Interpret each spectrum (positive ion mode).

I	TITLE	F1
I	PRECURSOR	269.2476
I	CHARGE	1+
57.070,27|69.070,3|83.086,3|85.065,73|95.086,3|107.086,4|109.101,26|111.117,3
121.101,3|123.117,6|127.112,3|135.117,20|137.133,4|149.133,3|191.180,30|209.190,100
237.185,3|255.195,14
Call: Composition C17H33O2+; not identified further. RT = 21.9 min.
Peak formulas, by exact mass: 209.190: C14H25O+ (loss of C3H8O); 191.180: C14H23+ (loss of C3H10O2); 135.117: C10H15+; 123.117: C9H15+; 109.101: C8H13+; 85.065: C5H9O+; 57.070: C4H9+

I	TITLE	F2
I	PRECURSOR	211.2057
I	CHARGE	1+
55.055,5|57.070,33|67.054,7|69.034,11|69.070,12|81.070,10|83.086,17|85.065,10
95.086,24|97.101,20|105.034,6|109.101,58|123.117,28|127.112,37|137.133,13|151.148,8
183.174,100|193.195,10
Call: Composition C14H27O+; not identified further. RT = 21.9 min.
Peak formulas, by exact mass: 193.195: C14H25+ (loss of H2O); 183.174: C12H23O+ (loss of C2H4); 151.148: C11H19+ (loss of C3H8O); 137.133: C10H17+ (loss of C4H10O); 127.112: C8H15O+ (loss of C6H12); 123.117: C9H15+ (loss of C5H12O); 109.101: C8H13+; 97.101: C7H13+; 95.086: C7H11+; 85.065: C5H9O+; 83.086: C6H11+; 81.070: C6H9+; 69.070: C5H9+; 69.034: C4H5O+; 67.054: C5H7+; 57.070: C4H9+; 55.055: C4H7+

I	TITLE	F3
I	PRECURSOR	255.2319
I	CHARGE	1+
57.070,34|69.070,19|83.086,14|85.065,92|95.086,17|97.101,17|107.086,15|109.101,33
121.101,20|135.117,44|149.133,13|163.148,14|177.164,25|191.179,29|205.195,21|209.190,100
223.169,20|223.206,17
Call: Composition C16H31O2+; not identified further. RT = 21.9 min.
Peak formulas, by exact mass: 223.206: C15H27O+ (loss of CH4O); 209.190: C14H25O+ (loss of C2H6O); 205.195: C15H25+ (loss of CH6O2); 191.179: C14H23+ (loss of C2H8O2); 177.164: C13H21+ (loss of C3H10O2); 135.117: C10H15+; 121.101: C9H13+; 109.101: C8H13+; 107.086: C8H11+; 97.101: C7H13+; 95.086: C7H11+; 85.065: C5H9O+; 83.086: C6H11+; 69.070: C5H9+; 57.070: C4H9+

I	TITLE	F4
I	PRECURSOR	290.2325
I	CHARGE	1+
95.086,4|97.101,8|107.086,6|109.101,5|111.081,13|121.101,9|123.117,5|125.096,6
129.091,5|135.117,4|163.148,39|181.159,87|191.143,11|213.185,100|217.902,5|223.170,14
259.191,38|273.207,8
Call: Likely formula C15H28O4 ([M+NH4]+, ion C15H32NO4+). RT = 21.9 min.
Ranked candidates for C15H28O4 [M+NH4]+: dimethyl 2-methyldodecanedioate, COC(=O)CCCCCCCCCC(C)C(=O)OC, p=0.06; dimethyl 2,4,6,8-tetramethylnonanedioate, COC(=O)C(C)CC(C)CC(C)CC(C)C(=O)OC, p=0.05; other, p=0.89
Peak formulas, by exact mass: 273.207: C15H29O4+ (loss of NH3); 259.191: C14H27O4+ (loss of CH5N); 223.170: C14H23O2+ (loss of CH9NO2); 213.185: C13H25O2+ (loss of C2H7NO2); 191.143: C13H19O+ (loss of C2H13NO3); 181.159: C12H21O+; 163.148: C12H19+; 135.117: C10H15+; 129.091: C7H13O2+; 125.096: C8H13O+; 123.117: C9H15+; 121.101: C9H13+; 111.081: C7H11O+; 109.101: C8H13+; 107.086: C8H11+; 97.101: C7H13+; 95.086: C7H11+

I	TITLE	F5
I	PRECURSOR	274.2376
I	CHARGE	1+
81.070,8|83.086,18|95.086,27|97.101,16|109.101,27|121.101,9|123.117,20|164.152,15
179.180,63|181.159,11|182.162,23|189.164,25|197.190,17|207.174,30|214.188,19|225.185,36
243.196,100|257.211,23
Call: Composition C15H32NO3+; not identified further. Class: Fatty Acyls. RT = 22.0 min.
Peak formulas, by exact mass: 257.211: C15H29O3+ (loss of NH3); 243.196: C14H27O3+ (loss of CH5N); 225.185: C14H25O2+ (loss of CH7NO); 207.174: C14H23O+ (loss of CH9NO2); 197.190: C13H25O+ (loss of C2H7NO2); 189.164: C14H21+ (loss of CH11NO3); 181.159: C12H21O+ (loss of C3H11NO2); 179.180: C13H23+ (loss of C2H9NO3); 123.117: C9H15+; 121.101: C9H13+; 109.101: C8H13+; 97.101: C7H13+; 95.086: C7H11+; 83.086: C6H11+; 81.070: C6H9+

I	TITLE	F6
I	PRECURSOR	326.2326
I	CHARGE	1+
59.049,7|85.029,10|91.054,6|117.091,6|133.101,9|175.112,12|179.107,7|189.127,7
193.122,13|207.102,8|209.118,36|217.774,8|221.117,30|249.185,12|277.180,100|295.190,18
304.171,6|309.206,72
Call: Likely formula C18H28O4 ([M+NH4]+, ion C18H32NO4+). RT = 22.0 min.
Peak formulas, by exact mass: 309.206: C18H29O4+ (loss of NH3); 295.190: C17H27O4+ (loss of CH5N); 277.180: C17H25O3+ (loss of CH7NO); 249.185: C16H25O2+ (loss of C2H7NO2); 209.118: C12H17O3+; 193.122: C12H17O2+; 179.107: C11H15O2+; 175.112: C12H15O+; 133.101: C10H13+; 117.091: C6H13O2+; 91.054: C7H7+; 85.029: C4H5O2+; 59.049: C3H7O+

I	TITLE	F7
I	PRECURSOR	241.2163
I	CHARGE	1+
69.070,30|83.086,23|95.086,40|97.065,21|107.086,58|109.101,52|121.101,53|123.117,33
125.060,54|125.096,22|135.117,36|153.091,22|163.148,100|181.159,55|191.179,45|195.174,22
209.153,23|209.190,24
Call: Likely formula C15H28O2 ([M+H]+, ion C15H29O2+). RT = 22.0 min.
Peak formulas, by exact mass: 209.190: C14H25O+ (loss of CH4O); 195.174: C13H23O+ (loss of C2H6O); 191.179: C14H23+ (loss of CH6O2); 181.159: C12H21O+ (loss of C3H8O); 163.148: C12H19+ (loss of C3H10O2); 125.096: C8H13O+; 123.117: C9H15+; 121.101: C9H13+; 109.101: C8H13+; 107.086: C8H11+; 97.065: C6H9O+; 95.086: C7H11+; 83.086: C6H11+; 69.070: C5H9+

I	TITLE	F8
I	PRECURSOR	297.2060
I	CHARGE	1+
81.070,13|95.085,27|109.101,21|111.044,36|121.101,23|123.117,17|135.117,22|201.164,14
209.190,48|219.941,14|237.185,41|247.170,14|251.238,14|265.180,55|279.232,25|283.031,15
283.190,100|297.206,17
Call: Composition C17H29O4+; not identified further. RT = 22.1 min.
Peak formulas, by exact mass: 297.206: C17H29O4+ precursor; 283.190: C16H27O4+ (loss of CH2); 265.180: C16H25O3+ (loss of CH4O); 247.170: C16H23O2+ (loss of CH6O2); 237.185: C15H25O2+ (loss of C2H4O2); 209.190: C14H25O+ (loss of C3H4O3); 201.164: C15H21+ (loss of C2H8O4); 135.117: C10H15+; 123.117: C9H15+; 121.101: C9H13+; 111.044: C6H7O2+; 109.101: C8H13+; 95.085: C7H11+; 81.070: C6H9+

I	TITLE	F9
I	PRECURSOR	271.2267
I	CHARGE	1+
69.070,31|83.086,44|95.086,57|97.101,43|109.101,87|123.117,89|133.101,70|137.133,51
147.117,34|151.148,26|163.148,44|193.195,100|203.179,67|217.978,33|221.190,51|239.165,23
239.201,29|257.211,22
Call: Composition C16H31O3+; not identified further. RT = 22.1 min.
Peak formulas, by exact mass: 257.211: C15H29O3+ (loss of CH2); 239.201: C15H27O2+ (loss of CH4O); 221.190: C15H25O+ (loss of CH6O2); 203.179: C15H23+ (loss of CH8O3); 193.195: C14H25+ (loss of C2H6O3); 151.148: C11H19+; 147.117: C11H15+; 137.133: C10H17+; 133.101: C10H13+; 123.117: C9H15+; 109.101: C8H13+; 97.101: C7H13+; 95.086: C7H11+; 83.086: C6H11+; 69.070: C5H9+

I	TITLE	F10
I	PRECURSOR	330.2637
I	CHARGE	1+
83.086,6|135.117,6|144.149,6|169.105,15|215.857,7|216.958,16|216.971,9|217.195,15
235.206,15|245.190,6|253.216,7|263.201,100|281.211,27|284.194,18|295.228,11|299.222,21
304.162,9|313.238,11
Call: Likely formula C18H32O4 ([M+NH4]+, ion C18H36NO4+). RT = 22.2 min.
Peak formulas, by exact mass: 313.238: C18H33O4+ (loss of NH3); 299.222: C17H31O4+ (loss of CH5N); 295.228: C18H31O3+ (loss of H2O + NH3); 281.211: C17H29O3+ (loss of CH7NO); 263.201: C17H27O2+ (loss of CH9NO2); 253.216: C16H29O2+ (loss of C2H7NO2); 245.190: C17H25O+ (loss of CH11NO3); 235.206: C16H27O+ (loss of C2H9NO3); 217.195: C16H25+; 135.117: C10H15+; 83.086: C6H11+

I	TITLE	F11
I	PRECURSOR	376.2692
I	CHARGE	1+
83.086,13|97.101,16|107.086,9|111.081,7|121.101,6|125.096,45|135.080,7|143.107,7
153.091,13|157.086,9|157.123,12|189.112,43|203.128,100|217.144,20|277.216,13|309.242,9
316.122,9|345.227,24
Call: Likely formula C19H34O6 ([M+NH4]+, ion C19H38NO6+). RT = 22.2 min.
Peak formulas, by exact mass: 345.227: C18H33O6+ (loss of CH5N); 277.216: C18H29O2+ (loss of CH9NO4); 217.144: C11H21O4+; 203.128: C10H19O4+; 189.112: C9H17O4+; 157.123: C9H17O2+; 157.086: C8H13O3+; 153.091: C9H13O2+; 143.107: C8H15O2+; 135.080: C9H11O+; 125.096: C8H13O+; 121.101: C9H13+; 111.081: C7H11O+; 107.086: C8H11+; 97.101: C7H13+; 83.086: C6H11+

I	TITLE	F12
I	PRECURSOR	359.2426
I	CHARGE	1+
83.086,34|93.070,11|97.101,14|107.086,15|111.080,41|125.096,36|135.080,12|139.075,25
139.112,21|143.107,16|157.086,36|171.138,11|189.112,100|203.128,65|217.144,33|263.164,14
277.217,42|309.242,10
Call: Likely formula C19H34O6 ([M+H]+, ion C19H35O6+). RT = 22.2 min.
Peak formulas, by exact mass: 277.217: C18H29O2+ (loss of CH6O4); 263.164: C16H23O3+ (loss of C3H12O3); 217.144: C11H21O4+; 203.128: C10H19O4+; 189.112: C9H17O4+; 171.138: C10H19O2+; 157.086: C8H13O3+; 143.107: C8H15O2+; 139.112: C9H15O+; 139.075: C8H11O2+; 135.080: C9H11O+; 125.096: C8H13O+; 111.080: C7H11O+; 107.086: C8H11+; 97.101: C7H13+; 93.070: C7H9+; 83.086: C6H11+

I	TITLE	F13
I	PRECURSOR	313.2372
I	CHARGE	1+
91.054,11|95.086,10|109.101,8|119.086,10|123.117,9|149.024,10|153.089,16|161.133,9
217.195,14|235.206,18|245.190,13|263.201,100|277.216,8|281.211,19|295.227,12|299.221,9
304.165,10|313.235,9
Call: Likely formula C18H32O4 ([M+H]+, ion C18H33O4+). RT = 22.2 min.
Peak formulas, by exact mass: 313.235: C18H33O4+ precursor; 299.221: C17H31O4+ (loss of CH2); 295.227: C18H31O3+ (loss of H2O); 281.211: C17H29O3+ (loss of CH4O); 277.216: C18H29O2+ (loss of 2 H2O); 263.201: C17H27O2+ (loss of CH6O2); 245.190: C17H25O+ (loss of CH8O3); 235.206: C16H27O+ (loss of C2H6O3); 217.195: C16H25+ (loss of C2H8O4); 161.133: C12H17+; 123.117: C9H15+; 119.086: C9H11+; 109.101: C8H13+; 95.086: C7H11+; 91.054: C7H7+

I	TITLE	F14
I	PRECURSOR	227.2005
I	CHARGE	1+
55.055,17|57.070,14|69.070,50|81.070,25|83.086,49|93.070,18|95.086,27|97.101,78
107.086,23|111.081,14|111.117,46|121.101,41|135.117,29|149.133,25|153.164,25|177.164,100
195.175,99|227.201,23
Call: Composition C14H27O2+; not identified further. RT = 22.3 min.
Peak formulas, by exact mass: 227.201: C14H27O2+ precursor; 195.175: C13H23O+ (loss of CH4O); 177.164: C13H21+ (loss of CH6O2); 153.164: C11H21+ (loss of C3H6O2); 149.133: C11H17+ (loss of C3H10O2); 121.101: C9H13+; 111.117: C8H15+; 111.081: C7H11O+; 107.086: C8H11+; 97.101: C7H13+; 95.086: C7H11+; 93.070: C7H9+; 83.086: C6H11+; 81.070: C6H9+; 69.070: C5H9+; 57.070: C4H9+; 55.055: C4H7+

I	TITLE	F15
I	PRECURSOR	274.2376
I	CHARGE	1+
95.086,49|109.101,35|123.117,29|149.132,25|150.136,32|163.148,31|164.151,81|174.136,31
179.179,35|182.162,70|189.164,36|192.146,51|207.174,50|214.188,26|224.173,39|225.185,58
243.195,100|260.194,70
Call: Likely formula C15H28O3 ([M+NH4]+, ion C15H32NO3+). RT = 22.3 min.
Peak formulas, by exact mass: 243.195: C14H27O3+ (loss of CH5N); 225.185: C14H25O2+ (loss of CH7NO); 207.174: C14H23O+ (loss of CH9NO2); 189.164: C14H21+ (loss of CH11NO3); 179.179: C13H23+ (loss of C2H9NO3); 163.148: C12H19+; 149.132: C11H17+; 123.117: C9H15+; 109.101: C8H13+; 95.086: C7H11+

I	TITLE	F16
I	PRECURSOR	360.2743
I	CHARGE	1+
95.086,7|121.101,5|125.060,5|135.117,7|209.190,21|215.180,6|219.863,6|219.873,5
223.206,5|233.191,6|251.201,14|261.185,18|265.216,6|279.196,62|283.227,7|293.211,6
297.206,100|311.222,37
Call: Likely formula C19H34O5 ([M+NH4]+, ion C19H38NO5+). RT = 22.4 min.
Peak formulas, by exact mass: 311.222: C18H31O4+ (loss of CH7NO); 297.206: C17H29O4+ (loss of C2H9NO); 293.211: C18H29O3+ (loss of CH9NO2); 283.227: C17H31O3+ (loss of C2H7NO2); 279.196: C17H27O3+ (loss of C2H11NO2); 265.216: C17H29O2+ (loss of C2H9NO3); 261.185: C17H25O2+ (loss of C2H13NO3); 251.201: C16H27O2+; 233.191: C16H25O+; 223.206: C15H27O+; 215.180: C16H23+; 209.190: C14H25O+; 135.117: C10H15+; 125.060: C7H9O2+; 121.101: C9H13+; 95.086: C7H11+

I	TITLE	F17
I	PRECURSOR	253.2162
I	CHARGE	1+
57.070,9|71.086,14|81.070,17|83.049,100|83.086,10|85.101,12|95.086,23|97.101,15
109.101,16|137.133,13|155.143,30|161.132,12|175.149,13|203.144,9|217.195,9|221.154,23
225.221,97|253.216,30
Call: Composition C16H29O2+; not identified further. RT = 22.4 min.
Peak formulas, by exact mass: 253.216: C16H29O2+ precursor; 225.221: C15H29O+ (loss of CO); 217.195: C16H25+ (loss of 2 H2O); 175.149: C13H19+ (loss of C3H10O2); 155.143: C10H19O+ (loss of C6H10O); 137.133: C10H17+; 109.101: C8H13+; 97.101: C7H13+; 95.086: C7H11+; 85.101: C6H13+; 83.086: C6H11+; 83.049: C5H7O+; 81.070: C6H9+; 71.086: C5H11+; 57.070: C4H9+

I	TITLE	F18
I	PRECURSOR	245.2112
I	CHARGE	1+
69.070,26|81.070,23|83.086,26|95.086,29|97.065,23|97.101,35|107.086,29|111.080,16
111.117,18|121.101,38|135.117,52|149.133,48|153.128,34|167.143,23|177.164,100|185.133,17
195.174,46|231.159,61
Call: Likely formula C14H28O3 ([M+H]+, ion C14H29O3+). RT = 22.4 min.
Peak formulas, by exact mass: 195.174: C13H23O+ (loss of CH6O2); 177.164: C13H21+ (loss of CH8O3); 167.143: C11H19O+ (loss of C3H10O2); 149.133: C11H17+ (loss of C3H12O3); 121.101: C9H13+; 111.117: C8H15+; 111.080: C7H11O+; 107.086: C8H11+; 97.101: C7H13+; 97.065: C6H9O+; 95.086: C7H11+; 83.086: C6H11+; 81.070: C6H9+; 69.070: C5H9+

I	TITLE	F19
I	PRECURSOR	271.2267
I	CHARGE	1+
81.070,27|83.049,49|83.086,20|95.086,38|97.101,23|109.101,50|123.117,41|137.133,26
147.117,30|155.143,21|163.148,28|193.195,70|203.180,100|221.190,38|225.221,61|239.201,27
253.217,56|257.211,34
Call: Composition C16H31O3+; not identified further. RT = 22.4 min.
Peak formulas, by exact mass: 257.211: C15H29O3+ (loss of CH2); 253.217: C16H29O2+ (loss of H2O); 239.201: C15H27O2+ (loss of CH4O); 225.221: C15H29O+ (loss of CH2O2); 221.190: C15H25O+ (loss of CH6O2); 203.180: C15H23+ (loss of CH8O3); 193.195: C14H25+ (loss of C2H6O3); 155.143: C10H19O+; 147.117: C11H15+; 137.133: C10H17+; 123.117: C9H15+; 109.101: C8H13+; 97.101: C7H13+; 95.086: C7H11+; 83.086: C6H11+; 83.049: C5H7O+; 81.070: C6H9+

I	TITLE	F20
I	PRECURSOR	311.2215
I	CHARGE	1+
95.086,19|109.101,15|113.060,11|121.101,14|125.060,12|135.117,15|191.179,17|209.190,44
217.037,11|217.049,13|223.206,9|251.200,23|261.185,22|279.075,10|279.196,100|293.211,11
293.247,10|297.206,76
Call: Composition C18H31O4+; not identified further. Possibly an in-source product of F16. RT = 22.4 min.
Peak formulas, by exact mass: 297.206: C17H29O4+ (loss of CH2); 293.211: C18H29O3+ (loss of H2O); 279.196: C17H27O3+ (loss of CH4O); 261.185: C17H25O2+ (loss of CH6O2); 251.200: C16H27O2+ (loss of C2H4O2); 223.206: C15H27O+ (loss of C3H4O3); 209.190: C14H25O+; 191.179: C14H23+; 135.117: C10H15+; 125.060: C7H9O2+; 121.101: C9H13+; 113.060: C6H9O2+; 109.101: C8H13+; 95.086: C7H11+

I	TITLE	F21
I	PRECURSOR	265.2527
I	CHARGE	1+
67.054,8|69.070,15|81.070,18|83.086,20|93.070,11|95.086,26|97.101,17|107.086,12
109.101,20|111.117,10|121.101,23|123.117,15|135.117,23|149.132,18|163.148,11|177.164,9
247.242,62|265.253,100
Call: Composition C18H33O+; not identified further. RT = 22.5 min.
Peak formulas, by exact mass: 265.253: C18H33O+ precursor; 247.242: C18H31+ (loss of H2O); 177.164: C13H21+ (loss of C5H12O); 163.148: C12H19+; 149.132: C11H17+; 135.117: C10H15+; 123.117: C9H15+; 121.101: C9H13+; 111.117: C8H15+; 109.101: C8H13+; 107.086: C8H11+; 97.101: C7H13+; 95.086: C7H11+; 93.070: C7H9+; 83.086: C6H11+; 81.070: C6H9+; 69.070: C5H9+; 67.054: C5H7+

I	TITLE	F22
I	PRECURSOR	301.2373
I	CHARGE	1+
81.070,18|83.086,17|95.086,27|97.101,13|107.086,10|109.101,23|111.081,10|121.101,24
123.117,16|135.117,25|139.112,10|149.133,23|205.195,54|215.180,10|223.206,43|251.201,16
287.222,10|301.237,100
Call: Composition C17H33O4+; not identified further. RT = 22.5 min.
Peak formulas, by exact mass: 301.237: C17H33O4+ precursor; 287.222: C16H31O4+ (loss of CH2); 251.201: C16H27O2+ (loss of CH6O2); 223.206: C15H27O+ (loss of C2H6O3); 215.180: C16H23+ (loss of CH10O4); 205.195: C15H25+ (loss of C2H8O4); 149.133: C11H17+; 139.112: C9H15O+; 135.117: C10H15+; 123.117: C9H15+; 121.101: C9H13+; 111.081: C7H11O+; 109.101: C8H13+; 107.086: C8H11+; 97.101: C7H13+; 95.086: C7H11+; 83.086: C6H11+; 81.070: C6H9+

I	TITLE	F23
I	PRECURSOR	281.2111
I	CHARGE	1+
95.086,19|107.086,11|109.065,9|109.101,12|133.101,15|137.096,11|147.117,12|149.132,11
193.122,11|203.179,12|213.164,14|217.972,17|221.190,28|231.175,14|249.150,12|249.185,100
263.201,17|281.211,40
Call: Composition C17H29O3+; not identified further. RT = 22.5 min.
Peak formulas, by exact mass: 281.211: C17H29O3+ precursor; 263.201: C17H27O2+ (loss of H2O); 249.185: C16H25O2+ (loss of CH4O); 231.175: C16H23O+ (loss of CH6O2); 221.190: C15H25O+ (loss of C2H4O2); 213.164: C16H21+ (loss of CH8O3); 203.179: C15H23+ (loss of C2H6O3); 193.122: C12H17O2+ (loss of C5H12O); 149.132: C11H17+; 147.117: C11H15+; 137.096: C9H13O+; 133.101: C10H13+; 109.101: C8H13+; 109.065: C7H9O+; 107.086: C8H11+; 95.086: C7H11+

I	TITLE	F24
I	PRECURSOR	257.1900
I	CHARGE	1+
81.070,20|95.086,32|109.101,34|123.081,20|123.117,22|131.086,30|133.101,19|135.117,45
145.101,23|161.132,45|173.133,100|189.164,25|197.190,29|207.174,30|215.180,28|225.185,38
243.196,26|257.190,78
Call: Composition C18H25O+; not identified further. RT = 22.5 min.
Peak formulas, by exact mass: 257.190: C18H25O+ precursor; 215.180: C16H23+ (loss of C2H2O); 207.174: C14H23O+ (loss of C4H2); 189.164: C14H21+ (loss of C4H4O); 173.133: C13H17+ (loss of C5H8O); 161.132: C12H17+ (loss of C6H8O); 145.101: C11H13+; 135.117: C10H15+; 133.101: C10H13+; 131.086: C10H11+; 123.117: C9H15+; 123.081: C8H11O+; 109.101: C8H13+; 95.086: C7H11+; 81.070: C6H9+

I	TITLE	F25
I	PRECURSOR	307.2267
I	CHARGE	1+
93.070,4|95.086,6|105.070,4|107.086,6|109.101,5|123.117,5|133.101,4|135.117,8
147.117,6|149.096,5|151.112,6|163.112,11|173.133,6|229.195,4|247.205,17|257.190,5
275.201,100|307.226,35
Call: Likely formula C19H30O3 ([M+H]+, ion C19H31O3+). RT = 22.5 min.
Peak formulas, by exact mass: 307.226: C19H31O3+ precursor; 275.201: C18H27O2+ (loss of CH4O); 257.190: C18H25O+ (loss of CH6O2); 247.205: C17H27O+ (loss of C2H4O2); 229.195: C17H25+ (loss of C2H6O3); 173.133: C13H17+; 163.112: C11H15O+; 151.112: C10H15O+; 149.096: C10H13O+; 147.117: C11H15+; 135.117: C10H15+; 133.101: C10H13+; 123.117: C9H15+; 109.101: C8H13+; 107.086: C8H11+; 95.086: C7H11+; 93.070: C7H9+

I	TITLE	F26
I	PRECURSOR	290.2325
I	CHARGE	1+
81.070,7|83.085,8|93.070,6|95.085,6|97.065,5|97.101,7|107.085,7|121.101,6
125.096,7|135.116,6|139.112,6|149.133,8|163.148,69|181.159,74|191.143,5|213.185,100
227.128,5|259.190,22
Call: Composition C15H32NO4+; not identified further. RT = 22.5 min.
Peak formulas, by exact mass: 259.190: C14H27O4+ (loss of CH5N); 213.185: C13H25O2+ (loss of C2H7NO2); 191.143: C13H19O+ (loss of C2H13NO3); 181.159: C12H21O+; 163.148: C12H19+; 149.133: C11H17+; 139.112: C9H15O+; 135.116: C10H15+; 125.096: C8H13O+; 121.101: C9H13+; 107.085: C8H11+; 97.101: C7H13+; 97.065: C6H9O+; 95.085: C7H11+; 93.070: C7H9+; 83.085: C6H11+; 81.070: C6H9+

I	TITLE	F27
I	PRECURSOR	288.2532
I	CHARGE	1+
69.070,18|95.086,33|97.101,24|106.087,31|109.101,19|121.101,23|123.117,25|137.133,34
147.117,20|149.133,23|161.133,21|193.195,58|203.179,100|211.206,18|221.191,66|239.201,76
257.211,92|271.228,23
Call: Composition C16H34NO3+; not identified further. RT = 22.5 min.
Peak formulas, by exact mass: 271.228: C16H31O3+ (loss of NH3); 257.211: C15H29O3+ (loss of CH5N); 239.201: C15H27O2+ (loss of CH7NO); 221.191: C15H25O+ (loss of CH9NO2); 211.206: C14H27O+ (loss of C2H7NO2); 203.179: C15H23+ (loss of CH11NO3); 193.195: C14H25+ (loss of C2H9NO3); 149.133: C11H17+; 147.117: C11H15+; 137.133: C10H17+; 123.117: C9H15+; 121.101: C9H13+; 109.101: C8H13+; 97.101: C7H13+; 95.086: C7H11+; 69.070: C5H9+

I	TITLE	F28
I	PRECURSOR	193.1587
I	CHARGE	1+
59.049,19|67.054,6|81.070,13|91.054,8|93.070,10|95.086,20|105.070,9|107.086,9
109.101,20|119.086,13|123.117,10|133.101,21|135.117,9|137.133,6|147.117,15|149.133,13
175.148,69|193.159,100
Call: Composition C13H21O+; not identified further. RT = 22.6 min.
Peak formulas, by exact mass: 193.159: C13H21O+ precursor; 175.148: C13H19+ (loss of H2O); 149.133: C11H17+ (loss of C2H4O); 147.117: C11H15+ (loss of C2H6O); 137.133: C10H17+ (loss of C3H4O); 135.117: C10H15+ (loss of C3H6O); 133.101: C10H13+ (loss of C3H8O); 123.117: C9H15+ (loss of C4H6O); 119.086: C9H11+ (loss of C4H10O); 109.101: C8H13+ (loss of C5H8O); 107.086: C8H11+ (loss of C5H10O); 105.070: C8H9+ (loss of C5H12O); 95.086: C7H11+ (loss of C6H10O); 93.070: C7H9+; 91.054: C7H7+; 81.070: C6H9+; 67.054: C5H7+; 59.049: C3H7O+

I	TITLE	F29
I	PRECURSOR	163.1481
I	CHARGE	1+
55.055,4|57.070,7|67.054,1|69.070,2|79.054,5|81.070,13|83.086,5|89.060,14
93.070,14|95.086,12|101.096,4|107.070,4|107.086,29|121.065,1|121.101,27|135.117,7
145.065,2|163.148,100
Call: Composition C12H19+; not identified further. RT = 22.6 min.
Peak formulas, by exact mass: 163.148: C12H19+ precursor; 135.117: C10H15+ (loss of C2H4); 121.101: C9H13+ (loss of C3H6); 107.086: C8H11+ (loss of C4H8); 95.086: C7H11+ (loss of C5H8); 93.070: C7H9+ (loss of C5H10); 83.086: C6H11+ (loss of C6H8); 81.070: C6H9+ (loss of C6H10); 79.054: C6H7+ (loss of C6H12); 69.070: C5H9+ (loss of C7H10); 67.054: C5H7+ (loss of C7H12); 57.070: C4H9+; 55.055: C4H7+

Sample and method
Listed for the study as a whole: Synechococcus, environmental samples
Mass spectrometer: Q Exactive HF
Preparation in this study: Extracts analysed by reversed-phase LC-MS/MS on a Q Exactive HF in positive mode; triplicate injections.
Method: positive mode LC-MS/MS, Q Exactive HF
Material: marine dissolved organic matter
Dataset: DOM Interlab-LCMS 2021 - Lab24
